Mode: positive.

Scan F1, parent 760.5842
86.096 ... 7.41 C5H12N+
125.000 ... 4.24 C2H6O4P+
184.074 ... 100.00 C5H15NO4P+
760.585 ... 81.84 precursor
Result: C42H83NO8P+; most likely C42H82NO8P as [M+H]+. No structure assigned. Class: Glycerophospholipids. Confidence 0.94.

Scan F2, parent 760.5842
86.096 ... 7.90 C5H12N+
125.000 ... 3.96
184.074 ... 100.00 C5H15NO4P+
760.585 ... 77.54 precursor
Result: C42H83NO8P+; most likely C42H82NO8P as [M+H]+. No structure assigned. Class: Glycerophospholipids. Confidence 0.94.

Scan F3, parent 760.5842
86.096 ... 8.04 C5H12N+
125.000 ... 3.80
184.073 ... 100.00 C5H15NO4P+
760.584 ... 64.94 precursor
Result: C42H83NO8P+; most likely C42H82NO8P as [M+H]+. No structure assigned. Class: Glycerophospholipids. Confidence 0.94.

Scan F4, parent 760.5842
86.096 ... 8.39 C5H12N+
125.000 ... 3.88
184.074 ... 100.00 C5H15NO4P+
760.585 ... 80.76 precursor
Result: C42H83NO8P+; most likely C42H82NO8P as [M+H]+. No structure assigned. Confidence 0.94.

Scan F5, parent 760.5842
86.096 ... 7.53 C5H12N+
125.000 ... 3.82
184.073 ... 100.00 C5H15NO4P+
760.585 ... 67.29 precursor
Result: C42H83NO8P+; most likely C42H82NO8P as [M+H]+. No structure assigned. Class: Glycerophospholipids. Confidence 0.94.

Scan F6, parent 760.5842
86.096 ... 7.89 C5H12N+
125.000 ... 3.83
184.073 ... 100.00 C5H15NO4P+
760.585 ... 78.08 precursor
Result: C42H83NO8P+; most likely C42H82NO8P as [M+H]+. No structure assigned. Confidence 0.94.

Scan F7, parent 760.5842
86.096 ... 7.97 C5H12N+
125.000 ... 4.15 C2H6O4P+
184.073 ... 100.00 C5H15NO4P+
760.584 ... 71.44 precursor
Result: C42H83NO8P+; most likely C42H82NO8P as [M+H]+. No structure assigned. Class: Glycerophospholipids. Confidence 0.94.

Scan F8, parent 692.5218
170.058 ... 24.78 C4H13NO4P+
184.074 ... 57.86 C5H15NO4P+
523.472 ... 100.00 C33H63O4+ (loss of C4H12NO4P)
692.522 ... 90.92 precursor
Result: C37H75NO8P+; most likely C37H74NO8P as [M+H]+. No structure assigned. Confidence 0.99.
Structure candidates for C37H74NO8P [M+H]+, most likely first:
- CCCCCCCCCCCCCCCC(=O)OC(COC(=O)CCCCCCCCCCCCC)COP(=O)(O)OCCN(C)C (0.18)
- CCCCCCCCCCCCCCCC(=O)OCC(COP(=O)(O)OCCN(C)C)OC(=O)CCCCCCCCCCCCC (0.16)
- CCCCCCCCCCCCCCC(=O)OCC(COP(=O)(O)OCCN(C)C)OC(=O)CCCCCCCCCCCCCC (0.06)
- something else (0.60)

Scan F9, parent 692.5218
170.058 ... 24.27 C4H13NO4P+
184.073 ... 21.81 C5H15NO4P+
523.472 ... 100.00 C33H63O4+ (loss of C4H12NO4P)
692.521 ... 58.89 precursor
Result: C37H75NO8P+; most likely C37H74NO8P as [M+H]+. No structure assigned. Confidence 0.99.
Structure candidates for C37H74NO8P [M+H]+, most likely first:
- CCCCCCCCCCCCCCCC(=O)OC(COC(=O)CCCCCCCCCCCCC)COP(=O)(O)OCCN(C)C (0.18)
- CCCCCCCCCCCCCCCC(=O)OCC(COP(=O)(O)OCCN(C)C)OC(=O)CCCCCCCCCCCCC (0.16)
- CCCCCCCCCCCCCCC(=O)OCC(COP(=O)(O)OCCN(C)C)OC(=O)CCCCCCCCCCCCCC (0.06)
- something else (0.60)

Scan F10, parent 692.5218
170.058 ... 24.85 C4H13NO4P+
184.073 ... 18.05 C5H15NO4P+
523.472 ... 100.00 C33H63O4+ (loss of C4H12NO4P)
692.522 ... 60.64 precursor
Result: C37H75NO8P+; most likely C37H74NO8P as [M+H]+. No structure assigned. Class: Glycerophospholipids. Confidence 0.99.
Structure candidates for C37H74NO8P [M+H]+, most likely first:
- CCCCCCCCCCCCCCCC(=O)OC(COC(=O)CCCCCCCCCCCCC)COP(=O)(O)OCCN(C)C (0.18)
- CCCCCCCCCCCCCCCC(=O)OCC(COP(=O)(O)OCCN(C)C)OC(=O)CCCCCCCCCCCCC (0.16)
- CCCCCCCCCCCCCCC(=O)OCC(COP(=O)(O)OCCN(C)C)OC(=O)CCCCCCCCCCCCCC (0.06)
- something else (0.60)

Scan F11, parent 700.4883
81.070 ... 1.11
83.086 ... 0.74
85.101 ... 1.29
86.096 ... 6.73 C5H12N+
95.086 ... 1.89
109.101 ... 1.37
146.982 ... 17.43 C2H5NaO4P+
183.174 ... 0.59
385.176 ... 0.64
495.439 ... 3.44
517.423 ... 7.17 C31H58NaO4+ (loss of C5H14NO4P)
518.431 ... 0.56
641.415 ... 20.07 C33H63NaO8P+ (loss of C3H9N)
642.418 ... 1.58
700.489 ... 100.00 precursor
Result: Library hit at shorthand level: PC 28:0 | C36H72NO8P | [M+Na]+. Compound class: phosphatidylcholine. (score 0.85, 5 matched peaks).

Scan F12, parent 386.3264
60.044 ... 18.38 C2H6NO+
67.054 ... 3.57
81.070 ... 5.32 C6H9+
95.085 ... 5.90 C7H11+
266.285 ... 17.02 C18H36N+ (loss of C4H8O4)
284.294 ... 8.22 C18H38NO+ (loss of C4H6O3)
308.295 ... 10.00 C20H38NO+ (loss of C2H6O3)
326.305 ... 100.00 C20H40NO2+ (loss of C2H4O2)
368.316 ... 47.14 C22H42NO3+ (loss of H2O)
386.327 ... 28.17 precursor
Result: The ion is C22H44NO4+. Class: Carboxylic acids and derivatives. Confidence 1.00.

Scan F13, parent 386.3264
266.284 ... 16.14 C18H36N+ (loss of C4H8O4)
326.305 ... 100.00 C20H40NO2+ (loss of C2H4O2)
368.316 ... 79.05 C22H42NO3+ (loss of H2O)
386.326 ... 59.67 precursor
Result: The ion is C22H44NO4+. Confidence 1.00.

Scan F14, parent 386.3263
60.044 ... 67.53 C2H6NO+
67.054 ... 24.22 C5H7+
70.065 ... 14.20 C4H8N+
81.070 ... 21.51 C6H9+
95.085 ... 19.68 C7H11+
266.284 ... 26.10 C18H36N+ (loss of C4H8O4)
308.294 ... 13.65 C20H38NO+ (loss of C2H6O3)
326.306 ... 100.00 C20H40NO2+ (loss of C2H4O2)
368.315 ... 38.45 C22H42NO3+ (loss of H2O)
Result: The ion is C22H44NO4+. Class: Carboxylic acids and derivatives. Confidence 1.00.

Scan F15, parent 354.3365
69.070 ... 14.99 C5H9+
83.086 ... 16.42 C6H11+
97.101 ... 18.59 C7H13+
319.300 ... 16.53 C22H39O+ (loss of H2O + NH3)
354.337 ... 100.00 precursor
Result: The ion is C22H44NO2+. Confidence 0.99.

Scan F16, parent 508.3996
194.118 ... 23.11 C11H16NO2+
206.118 ... 40.14 C12H16NO2+
490.389 ... 100.00 C30H52NO4+ (loss of H2O)
508.406 ... 34.52 precursor
Result: The ion is C30H54NO5+. Confidence 0.97.

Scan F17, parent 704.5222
86.096 ... 5.90 C5H12N+
125.000 ... 2.56
184.073 ... 100.00 C5H15NO4P+
704.522 ... 79.20 precursor
Result: C38H75NO8P+; most likely C38H74NO8P as [M+H]+. No structure assigned. Confidence 0.97.

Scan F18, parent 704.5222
86.096 ... 5.60 C5H12N+
125.000 ... 2.20
184.074 ... 100.00 C5H15NO4P+
704.523 ... 77.59 precursor
Result: C38H75NO8P+; most likely C38H74NO8P as [M+H]+. No structure assigned. Confidence 0.97.

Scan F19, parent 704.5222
86.096 ... 5.73 C5H12N+
125.000 ... 2.53
184.073 ... 100.00 C5H15NO4P+
704.522 ... 74.71 precursor
Result: C38H75NO8P+; most likely C38H74NO8P as [M+H]+. No structure assigned. Confidence 0.97.

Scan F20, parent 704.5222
86.096 ... 4.93 C5H12N+
125.000 ... 2.26
184.074 ... 100.00 C5H15NO4P+
704.523 ... 80.18 precursor
Result: C38H75NO8P+; most likely C38H74NO8P as [M+H]+. No structure assigned. Class: Glycerophospholipids. Confidence 0.97.

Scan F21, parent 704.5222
86.096 ... 6.16 C5H12N+
125.000 ... 2.29
184.074 ... 100.00 C5H15NO4P+
704.523 ... 81.98 precursor
Result: C38H75NO8P+; most likely C38H74NO8P as [M+H]+. No structure assigned. Class: Glycerophospholipids. Confidence 0.97.

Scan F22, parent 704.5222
86.096 ... 5.67 C5H12N+
125.000 ... 2.15
184.073 ... 100.00 C5H15NO4P+
704.522 ... 71.83 precursor
Result: C38H75NO8P+; most likely C38H74NO8P as [M+H]+. No structure assigned. Class: Glycerophospholipids. Confidence 0.97.
